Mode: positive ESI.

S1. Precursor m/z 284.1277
284.1279,100.0% <C17H18NO3+ precursor>
270.1089,1.4%
269.1044,18.6% <C16H15NO3+•>
268.0966,4.0% <C16H14NO3+ loss of CH4>
253.0861,2.6% <C16H13O3+ loss of CH5N>
225.0914,1.0% <C15H13O2+ loss of C2H5NO>
164.0707,12.5% <C9H10NO2+>
162.0553,0.6%
152.0707,0.9% <C8H10NO2+>
148.0760,0.8% <C9H10NO+>
137.0601,0.9% <C8H9O2+>
135.0798,0.5%
121.0652,0.7%
89.0598,0.5%
86.0965,0.6%
84.0809,0.7%
70.0654,0.9% <C4H8N+>
Result: Ion formula C17H18NO3+; adduct and structure open. Elutes at 1.7 min.

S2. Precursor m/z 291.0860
291.0872,4.6% <C15H15O6+ precursor>
273.1246,20.3%
207.0652,9.0% <C11H11O4+ loss of C4H4O2>
179.0700,2.4%
165.0548,17.2% <C9H9O3+>
163.0392,2.1%
161.0599,4.4% <C10H9O2+>
151.0389,3.6%
147.0441,17.7% <C9H7O2+>
146.0635,16.6%
140.0423,2.5%
139.0390,100.0% <C7H7O3+>
134.0811,2.3%
129.1023,2.6%
128.0529,23.5%
123.0441,50.7% <C7H7O2+>
119.0489,2.9%
116.0706,7.5%
114.0549,2.2%
102.0372,6.5%
101.0599,2.4%
95.0492,2.7%
88.0760,3.3%
86.0966,8.7%
84.0810,6.0%
80.0496,3.1%
72.0811,3.7%
70.0655,8.2%
69.0702,2.0%
Result: Ion C15H15O6+, likely [M+H]+ of C15H14O6; structure open. Elutes at 1.7 min.
Chance of each structure for C15H14O6 [M+H]+: epicatechin, Oc1cc(O)c2c(c1)OC(c1ccc(O)c(O)c1)C(O)C2, p=13%; other, p=87%

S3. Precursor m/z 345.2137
327.2022,7.8% <C15H27N4O4+ loss of H2O>
311.1593,9.8%
265.1553,5.6% <C14H21N2O3+ loss of CH8N2O2>
241.1544,5.6% <C12H21N2O3+>
235.0483,6.0%
231.1708,6.3% <C11H23N2O3+>
228.1344,24.1% <C10H18N3O3+>
217.0384,13.2%
214.1188,24.0% <C9H16N3O3+>
201.1235,6.7% <C9H17N2O3+>
200.1394,94.4% <C9H18N3O2+>
187.1268,4.8%
187.1079,6.9% <C8H15N2O3+>
186.1239,100.0% <C8H16N3O2+>
183.1129,23.2% <C9H15N2O2+>
169.0973,23.6% <C8H13N2O2+>
166.0865,5.4% <C9H12NO2+>
158.1179,10.6% <C8H16NO2+>
155.1179,17.7% <C8H15N2O+>
152.0707,6.8% <C8H10NO2+>
141.1023,27.6% <C7H13N2O+>
133.0860,19.5% <C6H13O3+>
132.1020,7.7% <C6H14NO2+>
129.1021,5.0% <C6H13N2O+>
127.0866,16.0% <C6H11N2O+>
123.0444,5.0% <C7H7O2+>
118.0863,8.2% <C5H12NO2+>
116.0709,7.0% <C5H10NO2+>
107.0491,4.8% <C7H7O+>
89.0598,28.9% <C4H9O2+>
88.0394,4.7% <C3H6NO2+>
87.0553,9.2% <C3H7N2O+>
86.0966,87.8% <C5H12N+>
84.0808,9.4% <C5H10N+>
72.0811,64.5% <C4H10N+>
70.0655,10.6% <C4H8N+>
Result: Ion C15H29N4O5+, likely [M+H]+ of C15H28N4O5; structure open. Elutes at 1.8 min.

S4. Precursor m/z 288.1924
269.1860,2.6%
234.1490,2.2%
207.1010,3.7%
206.1538,2.4%
175.1077,3.5%
171.1129,21.8% <C8H15N2O2+>
157.0973,19.1% <C7H13N2O2+>
144.1214,3.4%
143.1180,98.7% <C7H15N2O+>
140.0706,3.5%
134.0814,7.2% <C5H12NO3+>
132.1019,13.7% <C6H14NO2+>
130.1057,2.1%
130.0861,4.0%
129.1023,100.0% <C6H13N2O+>
128.1071,6.4% <C7H14NO+>
120.0805,3.2%
118.0863,12.1% <C5H12NO2+>
116.0706,4.9% <C5H10NO2+>
112.0758,6.4% <C6H10NO+>
101.0598,3.1%
100.0756,3.0%
98.0603,3.1%
87.0999,3.1%
86.0966,94.2% <C5H12N+>
84.0809,10.0% <C5H10N+>
72.0811,51.2% <C4H10N+>
70.0655,5.2% <C4H8N+>
69.0702,3.0%
55.0548,2.9%
Result: Ion C13H26N3O4+, likely [M+H]+ of C13H25N3O4; structure open. Elutes at 1.8 min.
Chance of each structure for C13H25N3O4 [M+H]+: Gly-Ile-Val, CCC(C)C(NC(=O)CN)C(=O)NC(C(=O)O)C(C)C, p=7%; Gly-Val-Ile, CCC(C)C(NC(=O)C(NC(=O)CN)C(C)C)C(=O)O, p=6%; other, p=87%

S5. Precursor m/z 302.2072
231.1707,3.4%
185.1286,6.0% <C9H17N2O2+>
171.1130,34.1% <C8H15N2O2+>
157.1338,17.5% <C8H17N2O+>
144.1215,2.2%
143.1180,100.0% <C7H15N2O+>
137.0598,19.4% <C8H9O2+>
132.1020,10.5% <C6H14NO2+>
130.0651,3.0%
129.1023,2.2%
86.0966,31.3% <C5H12N+>
84.0809,3.2%
72.0811,59.2% <C4H10N+>
70.0655,2.4%
Result: Ion C14H28N3O4+, likely [M+H]+ of C14H27N3O4; structure open. Elutes at 1.8 min.
Chance of each structure for C14H27N3O4 [M+H]+: Ala-Val-Ile, CCC(C)C(NC(=O)C(NC(=O)C(C)N)C(C)C)C(=O)O, p=18%; Ala-Val-Leu, CC(C)CC(NC(=O)C(NC(=O)C(C)N)C(C)C)C(=O)O, p=12%; other, p=70%

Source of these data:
Sample origin: Homo sapiens
Acquired on: Q Exactive
Study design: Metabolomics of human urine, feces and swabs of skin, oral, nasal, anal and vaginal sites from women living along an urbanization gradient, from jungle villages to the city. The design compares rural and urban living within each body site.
Run details: method: C18 positive ESI, Q Exactive; clinical group: healthy; material: feces; extract: ethanol-water (9:1)
Data set: Amerindians UrbanizationGradient
MassIVE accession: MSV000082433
